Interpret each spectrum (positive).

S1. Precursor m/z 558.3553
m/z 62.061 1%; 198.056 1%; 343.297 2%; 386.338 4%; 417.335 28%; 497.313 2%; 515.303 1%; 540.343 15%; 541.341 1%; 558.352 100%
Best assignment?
Lipid: LPE 24:4 (C29H52NO7P, [M+H]+). Eluted at 156 s.
Peak formulas, by exact mass: 198.056 = C12H8NO2+ | 417.335 = C27H45O3+ loss of C2H8NO4P | 540.343 = C29H51NO6P+ loss of H2O | 558.352 = C29H53NO7P+ (precursor)

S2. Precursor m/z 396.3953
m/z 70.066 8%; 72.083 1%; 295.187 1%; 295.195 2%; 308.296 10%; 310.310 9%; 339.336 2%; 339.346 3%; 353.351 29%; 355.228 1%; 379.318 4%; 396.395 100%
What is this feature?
Ion formula C24H50N3O+; adduct and structure open. Confidence 0.98. Eluted at 157 s.
Peak formulas, by exact mass: 308.296 = C20H38NO+ loss of C4H12N2 | 310.310 = C20H40NO+ loss of C4H10N2 | 339.336 = C21H43N2O+ loss of C3H7N | 353.351 = C22H45N2O+ loss of C2H5N | 396.395 = C24H50N3O+ (precursor)

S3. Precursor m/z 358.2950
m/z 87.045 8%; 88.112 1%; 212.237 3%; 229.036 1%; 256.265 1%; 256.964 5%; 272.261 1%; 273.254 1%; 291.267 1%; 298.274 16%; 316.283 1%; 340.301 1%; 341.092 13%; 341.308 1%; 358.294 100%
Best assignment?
Ion formula C20H40NO4+; adduct and structure open. Confidence 0.99. Eluted at 173 s.
Peak formulas, by exact mass: 87.045 = C4H7O2+ | 212.237 = C14H30N+ loss of C6H10O4 | 298.274 = C18H36NO2+ loss of C2H4O2 | 316.283 = C18H38NO3+ loss of C2H2O | 358.294 = C20H40NO4+ (precursor)

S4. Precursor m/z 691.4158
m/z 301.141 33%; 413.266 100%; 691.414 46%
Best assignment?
Ion formula C40H60NaO8+; adduct and structure open. Confidence 0.95. Eluted at 205 s.
Peak formulas, by exact mass: 301.141 = C16H22NaO4+ | 413.266 = C24H38NaO4+ | 691.414 = C40H60NaO8+ (precursor)

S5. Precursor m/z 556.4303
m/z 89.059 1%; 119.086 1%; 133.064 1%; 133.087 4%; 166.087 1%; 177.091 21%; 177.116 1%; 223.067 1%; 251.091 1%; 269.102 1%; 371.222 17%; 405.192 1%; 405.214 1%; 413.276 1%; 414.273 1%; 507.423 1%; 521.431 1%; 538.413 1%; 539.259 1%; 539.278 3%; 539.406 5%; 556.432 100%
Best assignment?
Level 4: C33H59NO4 | [M+Na]+. Eluted at 219 s.
Peak formulas, by exact mass: 119.086 = C9H11+ | 133.064 = C9H9O+ | 166.087 = C9H12NO2+ | 177.091 = C11H13O2+ | 371.222 = C21H32NaO4+ loss of C12H27N | 539.406 = C33H56NaO4+ loss of NH3 | 556.432 = C33H59NNaO4+ (precursor)

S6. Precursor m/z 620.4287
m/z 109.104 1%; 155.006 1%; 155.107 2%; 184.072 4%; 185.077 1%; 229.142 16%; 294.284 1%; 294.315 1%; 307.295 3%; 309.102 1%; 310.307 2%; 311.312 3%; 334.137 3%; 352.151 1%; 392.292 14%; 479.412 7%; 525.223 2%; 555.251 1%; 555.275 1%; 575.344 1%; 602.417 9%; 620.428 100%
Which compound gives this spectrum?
Tentative composition C32H63NO8P+. Class: Glycerophospholipids. Confidence 0.83. Eluted at 220 s.
Peak formulas, by exact mass: 155.107 = C9H15O2+ | 229.142 = C12H21O4+ | 294.315 = C20H40N+ | 352.151 = C14H27NO7P+ | 392.292 = C20H43NO4P+ | 479.412 = C30H55O4+ loss of C2H8NO4P | 602.417 = C32H61NO7P+ loss of H2O | 620.428 = C32H63NO8P+ (precursor)

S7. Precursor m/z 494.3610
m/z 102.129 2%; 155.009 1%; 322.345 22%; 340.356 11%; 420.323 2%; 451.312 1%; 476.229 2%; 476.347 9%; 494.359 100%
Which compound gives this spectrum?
[M+H]+ of LPE O-20:1, C25H52NO6P. Confidence 0.91. Eluted at 234 s.
Peak formulas, by exact mass: 102.129 = C6H16N+ | 322.345 = C22H44N+ loss of C3H9O6P | 340.356 = C22H46NO+ loss of C3H7O5P | 420.323 = C22H47NO4P+ loss of C3H6O2 | 494.359 = C25H53NO6P+ (precursor)

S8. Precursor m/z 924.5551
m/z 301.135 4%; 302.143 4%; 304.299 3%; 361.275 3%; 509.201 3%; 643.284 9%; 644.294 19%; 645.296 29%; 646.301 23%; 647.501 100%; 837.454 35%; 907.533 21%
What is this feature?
Formula only (level 4): ion C49H83NO13P+; adduct uncertain. Eluted at 291 s.
Peak formulas, by exact mass: 643.284 = C31H48O12P+ | 644.294 = C31H49O12P+• | 646.301 = C30H49NO12P+ | 837.454 = C44H70O13P+ loss of C5H13N | 907.533 = C49H80O13P+ loss of NH3

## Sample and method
Species: Mus musculus
Sample metadata: strain: C57BL/6; material: sciatic nerve; time: 24 weeks of age; treatment: high-fat diet, diet reversed to control
Project: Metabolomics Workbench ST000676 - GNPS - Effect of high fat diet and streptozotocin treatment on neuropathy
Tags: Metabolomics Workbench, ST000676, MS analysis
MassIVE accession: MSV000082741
